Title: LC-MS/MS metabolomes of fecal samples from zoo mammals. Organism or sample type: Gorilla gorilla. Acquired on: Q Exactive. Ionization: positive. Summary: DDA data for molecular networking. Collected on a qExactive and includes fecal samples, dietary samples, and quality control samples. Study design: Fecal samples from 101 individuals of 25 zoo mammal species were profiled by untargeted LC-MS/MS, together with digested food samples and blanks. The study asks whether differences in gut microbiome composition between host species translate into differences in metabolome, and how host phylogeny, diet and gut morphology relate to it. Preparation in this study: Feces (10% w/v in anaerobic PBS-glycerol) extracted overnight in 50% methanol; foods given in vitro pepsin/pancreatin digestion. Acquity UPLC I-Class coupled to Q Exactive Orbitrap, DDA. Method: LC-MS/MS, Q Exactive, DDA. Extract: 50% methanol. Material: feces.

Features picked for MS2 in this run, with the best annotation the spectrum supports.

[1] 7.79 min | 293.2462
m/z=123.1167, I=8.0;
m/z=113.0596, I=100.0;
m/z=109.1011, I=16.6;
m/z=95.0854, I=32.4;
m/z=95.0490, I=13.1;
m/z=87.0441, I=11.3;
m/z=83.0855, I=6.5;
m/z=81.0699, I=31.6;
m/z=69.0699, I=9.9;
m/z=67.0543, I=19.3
Ion formula C19H33O2+; adduct and structure open.
Candidates for C19H32O2 [M+H]+, with the chance of each: 1-hydroxynonadeca-2,5,10-trien-4-one, CCCCCCCCC=CCCCC=CC(=O)C=CCO (0.08); not listed (0.92)

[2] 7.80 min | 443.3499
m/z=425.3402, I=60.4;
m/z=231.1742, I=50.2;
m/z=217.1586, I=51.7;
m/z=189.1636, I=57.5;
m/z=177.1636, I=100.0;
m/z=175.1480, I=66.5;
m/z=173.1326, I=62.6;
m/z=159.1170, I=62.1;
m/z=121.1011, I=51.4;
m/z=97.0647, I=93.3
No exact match. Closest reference: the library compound, C=C(C)C1CCC2(C(=O)O)CCC3(C)C(CCC4C5(C)CCC(=O)C(C)(C)C5C(O)CC43C)C12 ([M+H]+ 471.3469), shifted by -27.9949 (-CO). That gives C29H46O3 ([M+H]+). The scaffold is a hypothesis.

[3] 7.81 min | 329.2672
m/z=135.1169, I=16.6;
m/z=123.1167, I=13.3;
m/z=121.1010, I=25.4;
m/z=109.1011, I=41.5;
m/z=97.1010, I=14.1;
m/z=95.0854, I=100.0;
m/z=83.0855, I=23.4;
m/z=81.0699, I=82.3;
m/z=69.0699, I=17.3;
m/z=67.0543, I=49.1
Ion C19H37O4+, likely [M+H]+ of C19H36O4; structure open. Likely class: Fatty Acyls.

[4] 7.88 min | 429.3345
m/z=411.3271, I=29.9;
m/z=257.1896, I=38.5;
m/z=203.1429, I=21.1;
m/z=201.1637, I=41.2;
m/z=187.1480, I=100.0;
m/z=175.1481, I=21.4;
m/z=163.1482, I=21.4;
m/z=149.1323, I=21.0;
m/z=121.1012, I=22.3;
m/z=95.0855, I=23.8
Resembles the [M+H-H2O]+ spectrum of ChenoDeoxyCholic acid (CC(CCC(=O)O)C1CCC2C3C(O)CC4CC(O)CCC4(C)C3CCC12C, m/z 375.2894); the precursor differs by +C4H6. That gives C28H45O3+. The link is tentative.

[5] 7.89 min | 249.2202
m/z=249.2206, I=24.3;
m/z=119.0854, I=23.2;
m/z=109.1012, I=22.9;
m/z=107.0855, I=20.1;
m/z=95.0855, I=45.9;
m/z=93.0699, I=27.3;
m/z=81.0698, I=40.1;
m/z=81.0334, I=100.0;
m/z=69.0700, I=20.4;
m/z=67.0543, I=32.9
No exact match. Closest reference: FA 18:2 ([M+H-H2O]+ 263.2369), shifted by -14.0157 (-CH2). Ion formula C17H29O+. Treat the relationship as a lead only.

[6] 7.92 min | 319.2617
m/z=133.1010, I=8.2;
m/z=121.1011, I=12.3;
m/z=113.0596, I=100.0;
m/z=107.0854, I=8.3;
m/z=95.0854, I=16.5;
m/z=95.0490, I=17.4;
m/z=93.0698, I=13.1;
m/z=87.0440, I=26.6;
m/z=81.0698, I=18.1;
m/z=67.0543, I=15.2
Ion formula C21H35O2+; adduct and structure open.

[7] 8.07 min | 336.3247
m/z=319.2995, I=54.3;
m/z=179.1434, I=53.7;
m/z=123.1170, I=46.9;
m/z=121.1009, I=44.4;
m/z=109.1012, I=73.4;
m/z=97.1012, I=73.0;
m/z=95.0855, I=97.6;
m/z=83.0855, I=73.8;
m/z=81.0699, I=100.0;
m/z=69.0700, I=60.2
Ion C22H42NO+, likely [M+H]+ of C22H41NO; structure open.

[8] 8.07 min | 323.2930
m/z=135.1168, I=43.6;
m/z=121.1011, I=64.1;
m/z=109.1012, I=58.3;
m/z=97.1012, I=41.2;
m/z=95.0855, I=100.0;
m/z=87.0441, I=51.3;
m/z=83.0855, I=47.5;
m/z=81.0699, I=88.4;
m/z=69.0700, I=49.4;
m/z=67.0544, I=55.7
Ion formula C21H39O2+; adduct and structure open.

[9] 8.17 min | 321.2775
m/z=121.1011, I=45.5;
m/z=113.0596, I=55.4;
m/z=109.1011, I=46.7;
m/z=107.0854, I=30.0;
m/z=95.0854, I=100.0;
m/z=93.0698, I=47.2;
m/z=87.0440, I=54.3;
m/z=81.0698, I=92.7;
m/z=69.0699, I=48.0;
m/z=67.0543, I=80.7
Ion formula C21H37O2+; adduct and structure open.

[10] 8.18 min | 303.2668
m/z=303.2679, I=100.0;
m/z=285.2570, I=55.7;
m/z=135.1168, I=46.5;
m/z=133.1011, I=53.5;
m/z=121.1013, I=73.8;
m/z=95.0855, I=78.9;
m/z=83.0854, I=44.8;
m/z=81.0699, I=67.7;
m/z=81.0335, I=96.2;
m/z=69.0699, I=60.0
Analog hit: FA 20:3 | [M+H-H2O]+ | delta +14.0157 | +CH2. Ion formula C21H35O+. Probably one more CH2 (methylated form or homolog); the site is not known. The scaffold is a hypothesis.

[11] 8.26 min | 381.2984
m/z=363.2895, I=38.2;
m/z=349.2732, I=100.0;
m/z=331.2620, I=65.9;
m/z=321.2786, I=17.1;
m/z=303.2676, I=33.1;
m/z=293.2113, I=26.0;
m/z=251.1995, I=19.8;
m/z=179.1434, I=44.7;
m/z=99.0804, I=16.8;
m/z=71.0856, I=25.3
Ion formula C23H41O4+; adduct and structure open.

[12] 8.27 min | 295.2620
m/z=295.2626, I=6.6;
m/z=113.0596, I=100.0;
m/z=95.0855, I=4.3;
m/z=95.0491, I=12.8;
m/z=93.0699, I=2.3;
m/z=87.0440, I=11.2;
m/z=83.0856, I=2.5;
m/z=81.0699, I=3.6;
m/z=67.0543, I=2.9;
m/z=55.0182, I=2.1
Ion formula C19H35O2+; adduct and structure open.

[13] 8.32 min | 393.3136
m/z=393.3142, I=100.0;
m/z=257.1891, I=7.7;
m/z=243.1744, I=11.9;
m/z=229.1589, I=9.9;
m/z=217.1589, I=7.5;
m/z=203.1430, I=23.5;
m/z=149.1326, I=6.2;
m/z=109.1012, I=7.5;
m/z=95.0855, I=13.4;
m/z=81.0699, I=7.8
Ion formula C28H41O+; adduct and structure open.

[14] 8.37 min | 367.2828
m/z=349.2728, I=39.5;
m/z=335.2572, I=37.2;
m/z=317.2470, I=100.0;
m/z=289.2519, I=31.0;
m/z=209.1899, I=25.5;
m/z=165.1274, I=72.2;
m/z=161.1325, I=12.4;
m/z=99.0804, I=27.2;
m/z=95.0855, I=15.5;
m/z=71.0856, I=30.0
Ion formula C22H39O4+; adduct and structure open.
